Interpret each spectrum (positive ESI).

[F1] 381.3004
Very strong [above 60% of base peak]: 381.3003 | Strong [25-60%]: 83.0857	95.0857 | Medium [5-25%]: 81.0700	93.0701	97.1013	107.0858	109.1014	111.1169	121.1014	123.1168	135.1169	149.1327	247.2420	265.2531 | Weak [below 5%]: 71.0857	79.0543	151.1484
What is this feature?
Ion formula C23H41O4+; adduct and structure open. Class: Glycerolipids. It comes off at 190 s. CE 30.
Peak formulas, by exact mass: 71.0857 = C5H11+; 79.0543 = C6H7+; 81.0700 = C6H9+; 83.0857 = C6H11+; 93.0701 = C7H9+; 95.0857 = C7H11+; 97.1013 = C7H13+; 107.0858 = C8H11+; 109.1014 = C8H13+; 111.1169 = C8H15+; 121.1014 = C9H13+; 123.1168 = C9H15+; 135.1169 = C10H15+; 149.1327 = C11H17+; 151.1484 = C11H19+; 247.2420 = C18H31+; 265.2531 = C18H33O+; 381.3003 = C23H41O4+ precursor

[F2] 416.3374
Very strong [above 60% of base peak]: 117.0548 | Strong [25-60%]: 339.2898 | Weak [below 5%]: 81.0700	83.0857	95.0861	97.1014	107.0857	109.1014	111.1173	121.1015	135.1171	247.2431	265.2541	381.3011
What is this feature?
Ion formula C23H46NO5+; adduct and structure open. Class: Glycerolipids. It comes off at 190 s. CE 30.
Peak formulas, by exact mass: 83.0857 = C6H11+; 117.0548 = C5H9O3+; 339.2898 = C21H39O3+; 381.3011 = C23H41O4+

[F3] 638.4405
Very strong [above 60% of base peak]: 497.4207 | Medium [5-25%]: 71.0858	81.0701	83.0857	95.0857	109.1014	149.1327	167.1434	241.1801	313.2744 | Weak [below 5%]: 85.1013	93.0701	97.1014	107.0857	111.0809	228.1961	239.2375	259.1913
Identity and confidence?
Ion formula C32H65NO9P+; adduct and structure open. It comes off at 157 s. CE 30.
Peak formulas, by exact mass: 71.0858 = C5H11+; 81.0701 = C6H9+; 83.0857 = C6H11+; 85.1013 = C6H13+; 95.0857 = C7H11+; 97.1014 = C7H13+; 109.1014 = C8H13+; 149.1327 = C11H17+; 167.1434 = C11H19O+; 239.2375 = C16H31O+; 241.1801 = C14H25O3+; 313.2744 = C19H37O3+; 497.4207 = C30H57O5+

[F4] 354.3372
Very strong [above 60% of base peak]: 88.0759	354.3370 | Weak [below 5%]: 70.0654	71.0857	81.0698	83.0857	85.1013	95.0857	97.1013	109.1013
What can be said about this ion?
C22H44NO2+; most likely C22H43NO2 as [M+H]+. No structure assigned. It comes off at 209 s. CE 30.
Possible structures for C22H43NO2 [M+H]+ (probability): 1-morpholin-4-yloctadecan-1-one, CCCCCCCCCCCCCCCCCC(=O)N1CCOCC1 (0.27); something else (0.73)
Peak formulas, by exact mass: 71.0857 = C5H11+; 85.1013 = C6H13+; 88.0759 = C4H10NO+; 354.3370 = C22H44NO2+ precursor

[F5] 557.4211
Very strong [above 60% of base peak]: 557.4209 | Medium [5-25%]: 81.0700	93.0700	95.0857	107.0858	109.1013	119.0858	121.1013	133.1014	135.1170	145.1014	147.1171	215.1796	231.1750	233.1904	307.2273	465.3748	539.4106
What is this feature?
Ion formula C35H57O5+; adduct and structure open. It comes off at 211 s. CE 30.
Peak formulas, by exact mass: 81.0700 = C6H9+; 93.0700 = C7H9+; 95.0857 = C7H11+; 107.0858 = C8H11+; 109.1013 = C8H13+; 119.0858 = C9H11+; 121.1013 = C9H13+; 133.1014 = C10H13+; 135.1170 = C10H15+; 145.1014 = C11H13+; 147.1171 = C11H15+; 215.1796 = C16H23+; 231.1750 = C16H23O+; 233.1904 = C16H25O+; 307.2273 = C19H31O3+; 465.3748 = C32H49O2+; 539.4106 = C35H55O4+; 557.4209 = C35H57O5+ precursor

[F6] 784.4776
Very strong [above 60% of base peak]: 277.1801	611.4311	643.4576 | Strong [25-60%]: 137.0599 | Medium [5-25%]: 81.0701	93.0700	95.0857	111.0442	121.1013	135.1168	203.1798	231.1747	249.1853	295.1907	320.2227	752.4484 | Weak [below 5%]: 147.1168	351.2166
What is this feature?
Ion formula C41H71NO11P+; adduct and structure open. Another ion of the same compound would help confirm this. It comes off at 157 s. CE 30.
Peak formulas, by exact mass: 81.0701 = C6H9+; 93.0700 = C7H9+; 95.0857 = C7H11+; 111.0442 = C6H7O2+; 121.1013 = C9H13+; 135.1168 = C10H15+; 137.0599 = C8H9O2+; 147.1168 = C11H15+; 203.1798 = C15H23+; 231.1747 = C16H23O+; 249.1853 = C16H25O2+; 277.1801 = C17H25O3+; 295.1907 = C17H27O4+; 320.2227 = C19H30NO3+; 351.2166 = C20H31O5+; 611.4311 = C38H59O6+; 643.4576 = C39H63O7+

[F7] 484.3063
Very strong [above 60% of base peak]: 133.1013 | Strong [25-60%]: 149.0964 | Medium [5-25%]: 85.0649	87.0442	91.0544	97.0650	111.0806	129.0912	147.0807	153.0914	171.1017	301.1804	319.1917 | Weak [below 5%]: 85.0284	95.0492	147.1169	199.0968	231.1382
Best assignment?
Ion formula C29H42NO5+; adduct and structure open. It comes off at 159 s. CE 30.
Peak formulas, by exact mass: 85.0284 = C4H5O2+; 85.0649 = C5H9O+; 87.0442 = C4H7O2+; 91.0544 = C7H7+; 97.0650 = C6H9O+; 111.0806 = C7H11O+; 129.0912 = C7H13O2+; 133.1013 = C10H13+; 147.0807 = C10H11O+; 149.0964 = C10H13O+; 153.0914 = C9H13O2+; 171.1017 = C9H15O3+; 199.0968 = C10H15O4+; 231.1382 = C15H19O2+; 301.1804 = C19H25O3+; 319.1917 = C19H27O4+

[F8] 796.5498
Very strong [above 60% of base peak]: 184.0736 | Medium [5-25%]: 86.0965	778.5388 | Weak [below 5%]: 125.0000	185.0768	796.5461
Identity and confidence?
C44H79NO9P+; most likely C44H78NO9P as [M+H]+. No structure assigned. Class: Glycerophospholipids. It comes off at 193 s. CE 30.
Peak formulas, by exact mass: 86.0965 = C5H12N+; 125.0000 = C2H6O4P+; 184.0736 = C5H15NO4P+; 778.5388 = C44H77NO8P+; 796.5461 = C44H79NO9P+ precursor

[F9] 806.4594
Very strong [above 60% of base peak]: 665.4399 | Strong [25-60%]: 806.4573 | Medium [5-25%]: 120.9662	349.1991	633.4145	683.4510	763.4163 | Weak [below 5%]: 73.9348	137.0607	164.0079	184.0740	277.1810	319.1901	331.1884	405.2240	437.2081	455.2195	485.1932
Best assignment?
C41H70NNaO11P+; most likely C41H70NO11P as [M+Na]+. No structure assigned. Class: Glycerophospholipids. It comes off at 158 s. CE 30.
Possible structures for C41H70NO11P [M+Na]+ (probability): CCCCCC=CCC=CCC=CCCCCC(=O)OC(COC(=O)CC=CCC1C(O)CC(O)C1C=CC(O)CCCCC)COP(=O)(O)OCCN (0.12); CCC=CCC=CCC=CCCCCCCCC(=O)OCC(COP(=O)(O)OCCN)OC(=O)CC=CCC1C(O)CC(O)C1C=CC(O)CCCCC (0.07); something else (0.81)
Peak formulas, by exact mass: 349.1991 = C18H30NaO5+; 763.4163 = C39H65NaO11P+; 806.4573 = C41H70NNaO11P+ precursor

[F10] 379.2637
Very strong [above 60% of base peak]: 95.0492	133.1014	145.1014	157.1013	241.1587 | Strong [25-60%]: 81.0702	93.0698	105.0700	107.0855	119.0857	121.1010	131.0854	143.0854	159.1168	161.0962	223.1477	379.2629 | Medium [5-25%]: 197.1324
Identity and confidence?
Ion formula C26H35O2+; adduct and structure open. Class: Prenol lipids. It comes off at 187 s. CE 30.
Peak formulas, by exact mass: 81.0702 = C6H9+; 93.0698 = C7H9+; 95.0492 = C6H7O+; 105.0700 = C8H9+; 107.0855 = C8H11+; 119.0857 = C9H11+; 121.1010 = C9H13+; 131.0854 = C10H11+; 133.1014 = C10H13+; 143.0854 = C11H11+; 145.1014 = C11H13+; 157.1013 = C12H13+; 159.1168 = C12H15+; 161.0962 = C11H13O+; 197.1324 = C15H17+; 223.1477 = C17H19+; 241.1587 = C17H21O+; 379.2629 = C26H35O2+ precursor

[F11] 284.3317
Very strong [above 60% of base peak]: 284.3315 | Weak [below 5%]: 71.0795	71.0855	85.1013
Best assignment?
Ion formula C19H42N+; adduct and structure open. Class: Organonitrogen compounds. It comes off at 147 s. CE 30.
Peak formulas, by exact mass: 71.0855 = C5H11+; 85.1013 = C6H13+; 284.3315 = C19H42N+ precursor

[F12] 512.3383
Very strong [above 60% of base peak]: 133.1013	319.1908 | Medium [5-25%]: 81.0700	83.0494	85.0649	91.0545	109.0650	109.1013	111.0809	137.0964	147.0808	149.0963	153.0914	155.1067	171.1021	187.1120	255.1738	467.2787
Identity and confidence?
The ion is best explained as C31H46NO5+. It comes off at 172 s. CE 30.
Peak formulas, by exact mass: 81.0700 = C6H9+; 83.0494 = C5H7O+; 85.0649 = C5H9O+; 91.0545 = C7H7+; 109.0650 = C7H9O+; 109.1013 = C8H13+; 111.0809 = C7H11O+; 133.1013 = C10H13+; 137.0964 = C9H13O+; 147.0808 = C10H11O+; 149.0963 = C10H13O+; 153.0914 = C9H13O2+; 155.1067 = C9H15O2+; 171.1021 = C9H15O3+; 187.1120 = C13H15O+; 255.1738 = C18H23O+; 319.1908 = C19H27O4+; 467.2787 = C29H39O5+

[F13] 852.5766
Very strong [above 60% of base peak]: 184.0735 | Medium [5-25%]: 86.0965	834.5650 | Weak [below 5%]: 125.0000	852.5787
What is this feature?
Ion formula C47H83NO10P+; adduct and structure open. Class: Glycerophospholipids. It comes off at 192 s. CE 30.
Peak formulas, by exact mass: 86.0965 = C5H12N+; 125.0000 = C2H6O4P+; 184.0735 = C5H15NO4P+; 834.5650 = C47H81NO9P+; 852.5787 = C47H83NO10P+ precursor

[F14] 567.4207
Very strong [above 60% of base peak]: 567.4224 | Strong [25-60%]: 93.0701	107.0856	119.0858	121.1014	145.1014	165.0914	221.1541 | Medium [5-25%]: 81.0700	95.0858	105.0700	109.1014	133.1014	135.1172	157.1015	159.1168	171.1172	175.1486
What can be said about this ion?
C40H55O2+; most likely C40H54O2 as [M+H]+. No structure assigned. Class: Prenol lipids. It comes off at 199 s. CE 30.
Possible structures for C40H54O2 [M+H]+ (probability): Diatoxanthin, CC(C#CC1=C(C)CC(O)CC1(C)C)=CC=CC(C)=CC=CC=C(C)C=CC=C(C)C=CC1=C(C)CC(O)CC1(C)C (0.07); CC(C#CC1=C(C)CCCC1(C)C)=CC=CC(C)=CC=CC=C(C)C=CC=C(C)C=CC12OC(CC1(C)C)CC2(C)O (in silico) (0.03); something else (0.90)
Peak formulas, by exact mass: 81.0700 = C6H9+; 93.0701 = C7H9+; 95.0858 = C7H11+; 105.0700 = C8H9+; 107.0856 = C8H11+; 109.1014 = C8H13+; 119.0858 = C9H11+; 121.1014 = C9H13+; 133.1014 = C10H13+; 135.1172 = C10H15+; 145.1014 = C11H13+; 157.1015 = C12H13+; 159.1168 = C12H15+; 165.0914 = C10H13O2+; 171.1172 = C13H15+; 175.1486 = C13H19+; 221.1541 = C14H21O2+; 567.4224 = C40H55O2+ precursor

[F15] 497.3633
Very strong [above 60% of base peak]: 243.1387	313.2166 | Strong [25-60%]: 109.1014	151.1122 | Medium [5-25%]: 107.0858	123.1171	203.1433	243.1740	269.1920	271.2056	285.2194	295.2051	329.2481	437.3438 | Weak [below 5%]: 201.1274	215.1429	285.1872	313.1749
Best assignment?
Ion formula C32H49O4+; adduct and structure open. It comes off at 146 s. CE 30.
Peak formulas, by exact mass: 107.0858 = C8H11+; 109.1014 = C8H13+; 123.1171 = C9H15+; 151.1122 = C10H15O+; 203.1433 = C14H19O+; 215.1429 = C15H19O+; 243.1387 = C16H19O2+; 243.1740 = C17H23O+; 271.2056 = C19H27O+; 313.2166 = C21H29O2+; 329.2481 = C22H33O2+

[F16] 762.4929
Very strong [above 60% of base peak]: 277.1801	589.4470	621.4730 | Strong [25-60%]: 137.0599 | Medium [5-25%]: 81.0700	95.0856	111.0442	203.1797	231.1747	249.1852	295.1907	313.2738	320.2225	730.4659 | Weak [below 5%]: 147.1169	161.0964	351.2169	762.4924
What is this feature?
Ion formula C39H73NO11P+; adduct and structure open. Class: Glycerophospholipids. Another ion of the same compound would help confirm this. It comes off at 194 s. CE 30.
Peak formulas, by exact mass: 81.0700 = C6H9+; 95.0856 = C7H11+; 111.0442 = C6H7O2+; 137.0599 = C8H9O2+; 203.1797 = C15H23+; 231.1747 = C16H23O+; 249.1852 = C16H25O2+; 277.1801 = C17H25O3+; 295.1907 = C17H27O4+; 313.2738 = C19H37O3+; 320.2225 = C19H30NO3+; 351.2169 = C20H31O5+; 589.4470 = C36H61O6+; 621.4730 = C37H65O7+; 730.4659 = C38H69NO10P+; 762.4924 = C39H73NO11P+ precursor

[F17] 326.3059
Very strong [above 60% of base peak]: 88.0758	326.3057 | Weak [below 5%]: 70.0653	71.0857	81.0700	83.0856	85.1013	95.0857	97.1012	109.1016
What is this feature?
Ion formula C20H40NO2+; adduct and structure open. It comes off at 176 s. CE 30.
Possible structures for C20H39NO2 [M+H]+ (probability): 1-morpholin-4-ylhexadecan-1-one, CCCCCCCCCCCCCCCC(=O)N1CCOCC1 (0.11); something else (0.89)
Peak formulas, by exact mass: 71.0857 = C5H11+; 88.0758 = C4H10NO+; 326.3057 = C20H40NO2+ precursor

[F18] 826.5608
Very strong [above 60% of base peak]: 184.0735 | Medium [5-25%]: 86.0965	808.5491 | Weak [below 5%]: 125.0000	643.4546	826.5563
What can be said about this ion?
Ion formula C45H81NO10P+; adduct and structure open. It comes off at 190 s. CE 30.
Possible structures for C45H80NO10P [M+H]+ (probability): CCCCCCCCCCCCCCCCC(=O)OC(COC(=O)CCCC=CCC1C=CC(=O)C1C=CC(O)CCCCC)COP(=O)([O-])OCC[N+](C)(C)C (0.11); CCCCCCCCCCCCCCCCC(=O)OCC(COP(=O)([O-])OCC[N+](C)(C)C)OC(=O)CCCC=CCC1C=CC(=O)C1C=CC(O)CCCCC (0.07); something else (0.82)
Peak formulas, by exact mass: 86.0965 = C5H12N+; 125.0000 = C2H6O4P+; 184.0735 = C5H15NO4P+; 808.5491 = C45H79NO9P+; 826.5563 = C45H81NO10P+ precursor

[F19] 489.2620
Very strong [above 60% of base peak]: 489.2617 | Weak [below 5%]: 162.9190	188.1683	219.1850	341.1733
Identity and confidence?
C29H38NaO5+; most likely C29H38O5 as [M+Na]+. No structure assigned. Another ion of the same compound would help confirm this. It comes off at 163 s. CE 30.
Peak formulas, by exact mass: 341.1733 = C19H26NaO4+; 489.2617 = C29H38NaO5+ precursor

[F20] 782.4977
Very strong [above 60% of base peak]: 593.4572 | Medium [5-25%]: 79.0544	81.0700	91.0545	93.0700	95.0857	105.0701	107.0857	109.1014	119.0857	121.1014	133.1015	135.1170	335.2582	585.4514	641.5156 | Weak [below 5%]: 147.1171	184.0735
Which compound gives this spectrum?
phosphatidylglycerol (or its isomer BMP); PG 36:7; C42H69O10P; [M+NH4]+. It comes off at 211 s. CE 30.
Peak formulas, by exact mass: 79.0544 = C6H7+; 81.0700 = C6H9+; 91.0545 = C7H7+; 93.0700 = C7H9+; 95.0857 = C7H11+; 105.0701 = C8H9+; 107.0857 = C8H11+; 109.1014 = C8H13+; 119.0857 = C9H11+; 121.1014 = C9H13+; 133.1015 = C10H13+; 135.1170 = C10H15+; 147.1171 = C11H15+; 335.2582 = C21H35O3+; 593.4572 = C39H61O4+; 641.5156 = C41H69O5+

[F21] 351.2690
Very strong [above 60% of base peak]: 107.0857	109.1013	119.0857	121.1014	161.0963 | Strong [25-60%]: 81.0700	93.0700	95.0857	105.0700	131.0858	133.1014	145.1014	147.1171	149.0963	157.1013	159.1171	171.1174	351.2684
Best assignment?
Ion formula C25H35O+; adduct and structure open. Class: Prenol lipids. It comes off at 217 s. CE 30.
Peak formulas, by exact mass: 81.0700 = C6H9+; 93.0700 = C7H9+; 95.0857 = C7H11+; 105.0700 = C8H9+; 107.0857 = C8H11+; 109.1013 = C8H13+; 119.0857 = C9H11+; 121.1014 = C9H13+; 131.0858 = C10H11+; 133.1014 = C10H13+; 145.1014 = C11H13+; 147.1171 = C11H15+; 149.0963 = C10H13O+; 157.1013 = C12H13+; 159.1171 = C12H15+; 161.0963 = C11H13O+; 171.1174 = C13H15+; 351.2684 = C25H35O+ precursor

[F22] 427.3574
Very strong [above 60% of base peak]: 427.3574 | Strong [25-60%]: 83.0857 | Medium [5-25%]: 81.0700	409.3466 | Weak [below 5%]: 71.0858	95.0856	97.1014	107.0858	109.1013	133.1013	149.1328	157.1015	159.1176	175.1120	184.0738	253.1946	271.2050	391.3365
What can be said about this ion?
Ion formula C29H47O2+; adduct and structure open. It comes off at 215 s. CE 30.
Peak formulas, by exact mass: 71.0858 = C5H11+; 81.0700 = C6H9+; 83.0857 = C6H11+; 95.0856 = C7H11+; 97.1014 = C7H13+; 107.0858 = C8H11+; 109.1013 = C8H13+; 159.1176 = C12H15+; 175.1120 = C12H15O+; 409.3466 = C29H45O+; 427.3574 = C29H47O2+ precursor

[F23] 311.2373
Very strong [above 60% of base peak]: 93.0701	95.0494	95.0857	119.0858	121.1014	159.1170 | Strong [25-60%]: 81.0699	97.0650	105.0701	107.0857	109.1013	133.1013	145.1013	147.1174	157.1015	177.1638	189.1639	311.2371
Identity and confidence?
Ion formula C22H31O+; adduct and structure open. It comes off at 185 s. CE 30.
Peak formulas, by exact mass: 81.0699 = C6H9+; 93.0701 = C7H9+; 95.0494 = C6H7O+; 95.0857 = C7H11+; 97.0650 = C6H9O+; 105.0701 = C8H9+; 107.0857 = C8H11+; 109.1013 = C8H13+; 119.0858 = C9H11+; 121.1014 = C9H13+; 133.1013 = C10H13+; 145.1013 = C11H13+; 147.1174 = C11H15+; 157.1015 = C12H13+; 159.1170 = C12H15+; 177.1638 = C13H21+; 189.1639 = C14H21+; 311.2371 = C22H31O+ precursor

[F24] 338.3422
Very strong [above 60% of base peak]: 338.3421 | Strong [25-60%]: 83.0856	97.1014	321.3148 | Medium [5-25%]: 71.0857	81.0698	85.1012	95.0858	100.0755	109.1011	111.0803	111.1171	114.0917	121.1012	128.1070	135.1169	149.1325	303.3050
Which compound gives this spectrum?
C22H44NO+; most likely C22H43NO as [M+H]+. No structure assigned. Class: Fatty Acyls. It comes off at 222 s. CE 30.
Peak formulas, by exact mass: 71.0857 = C5H11+; 81.0698 = C6H9+; 83.0856 = C6H11+; 85.1012 = C6H13+; 95.0858 = C7H11+; 97.1014 = C7H13+; 100.0755 = C5H10NO+; 109.1011 = C8H13+; 111.0803 = C7H11O+; 111.1171 = C8H15+; 114.0917 = C6H12NO+; 121.1012 = C9H13+; 128.1070 = C7H14NO+; 135.1169 = C10H15+; 149.1325 = C11H17+; 303.3050 = C22H39+; 321.3148 = C22H41O+; 338.3421 = C22H44NO+ precursor

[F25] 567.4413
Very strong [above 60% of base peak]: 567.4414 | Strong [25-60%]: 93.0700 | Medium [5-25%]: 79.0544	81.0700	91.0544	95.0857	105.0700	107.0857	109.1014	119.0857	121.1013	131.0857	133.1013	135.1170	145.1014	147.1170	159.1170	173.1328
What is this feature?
Ion formula C37H59O4+; adduct and structure open. It comes off at 232 s. CE 30.
Peak formulas, by exact mass: 79.0544 = C6H7+; 81.0700 = C6H9+; 91.0544 = C7H7+; 93.0700 = C7H9+; 95.0857 = C7H11+; 105.0700 = C8H9+; 107.0857 = C8H11+; 109.1014 = C8H13+; 119.0857 = C9H11+; 121.1013 = C9H13+; 131.0857 = C10H11+; 133.1013 = C10H13+; 135.1170 = C10H15+; 145.1014 = C11H13+; 147.1170 = C11H15+; 159.1170 = C12H15+; 173.1328 = C13H17+; 567.4414 = C37H59O4+ precursor

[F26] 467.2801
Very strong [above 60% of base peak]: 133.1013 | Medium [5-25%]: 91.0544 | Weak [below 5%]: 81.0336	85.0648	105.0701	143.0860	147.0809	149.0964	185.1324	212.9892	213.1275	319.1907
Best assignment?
Ion formula probably C29H39O5+. It comes off at 172 s. CE 30.
Peak formulas, by exact mass: 91.0544 = C7H7+; 133.1013 = C10H13+; 213.1275 = C15H17O+

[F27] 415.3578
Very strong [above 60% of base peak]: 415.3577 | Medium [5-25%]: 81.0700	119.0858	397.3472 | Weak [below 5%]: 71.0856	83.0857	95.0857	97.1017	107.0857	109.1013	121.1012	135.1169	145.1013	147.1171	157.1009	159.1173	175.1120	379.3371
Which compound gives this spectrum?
C28H47O2+; most likely C28H46O2 as [M+H]+. No structure assigned. Class: Steroids and steroid derivatives. It comes off at 212 s. CE 30.
Possible structures for C28H46O2 [M+H]+ (probability): 7-Ketocampesterol, CC(C)C(C)CCC(C)C1CCC2C3C(=O)C=C4CC(O)CCC4(C)C3CCC12C (0.12); CC(C)C(C)CCC(C)C1CCC2C3C(C=O)=C4CC(O)CCC4(C)C3CCC12C (0.10); 5a-Campestan-3,6-dion, CC(C)C(C)CCC(C)C1CCC2C3CC(=O)C4CC(=O)CCC4(C)C3CCC12C (0.04); CCC(CCCC1CCC2C3C(=O)C=C4CC(O)CCC4(C)C3CCC12C)C(C)C (0.04); CC(CCCC(C)(C)C)C1CCC2C3C(=O)C=C4CC(O)CCC4(C)C3CCC12C (0.03); something else (0.67)
Peak formulas, by exact mass: 71.0856 = C5H11+; 81.0700 = C6H9+; 83.0857 = C6H11+; 95.0857 = C7H11+; 97.1017 = C7H13+; 107.0857 = C8H11+; 109.1013 = C8H13+; 119.0858 = C9H11+; 121.1012 = C9H13+; 135.1169 = C10H15+; 145.1013 = C11H13+; 147.1171 = C11H15+; 157.1009 = C12H13+; 159.1173 = C12H15+; 175.1120 = C12H15O+; 379.3371 = C28H43+; 397.3472 = C28H45O+; 415.3577 = C28H47O2+ precursor

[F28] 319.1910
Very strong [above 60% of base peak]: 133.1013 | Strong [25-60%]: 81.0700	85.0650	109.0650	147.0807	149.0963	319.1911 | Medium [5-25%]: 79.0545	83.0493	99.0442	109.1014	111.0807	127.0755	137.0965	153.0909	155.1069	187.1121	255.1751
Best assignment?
Ion formula C19H27O4+; adduct and structure open. It comes off at 173 s. CE 30.
Peak formulas, by exact mass: 79.0545 = C6H7+; 81.0700 = C6H9+; 83.0493 = C5H7O+; 85.0650 = C5H9O+; 99.0442 = C5H7O2+; 109.0650 = C7H9O+; 109.1014 = C8H13+; 111.0807 = C7H11O+; 127.0755 = C7H11O2+; 133.1013 = C10H13+; 137.0965 = C9H13O+; 147.0807 = C10H11O+; 149.0963 = C10H13O+; 153.0909 = C9H13O2+; 155.1069 = C9H15O2+; 187.1121 = C13H15O+; 255.1751 = C18H23O+; 319.1911 = C19H27O4+ precursor

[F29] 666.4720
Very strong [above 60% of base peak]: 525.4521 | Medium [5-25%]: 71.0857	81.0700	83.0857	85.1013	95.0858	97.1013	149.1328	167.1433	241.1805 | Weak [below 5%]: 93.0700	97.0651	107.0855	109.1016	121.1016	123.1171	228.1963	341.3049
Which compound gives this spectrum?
Ion formula C34H69NO9P+; adduct and structure open. Class: Glycerophospholipids. It comes off at 193 s. CE 30.
Peak formulas, by exact mass: 71.0857 = C5H11+; 81.0700 = C6H9+; 83.0857 = C6H11+; 85.1013 = C6H13+; 95.0858 = C7H11+; 97.1013 = C7H13+; 109.1016 = C8H13+; 149.1328 = C11H17+; 167.1433 = C11H19O+; 228.1963 = C13H26NO2+; 241.1805 = C14H25O3+; 341.3049 = C21H41O3+; 525.4521 = C32H61O5+

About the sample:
Species: Arabidopsis thaliana
Acquired on: Thermo Q Exactive HF hybrid Orbitrap
Material: plant tissue
Method: lipidomics, CSH C18, positive mode
Study: Arabidopsis Nit1 knockout metabolomics
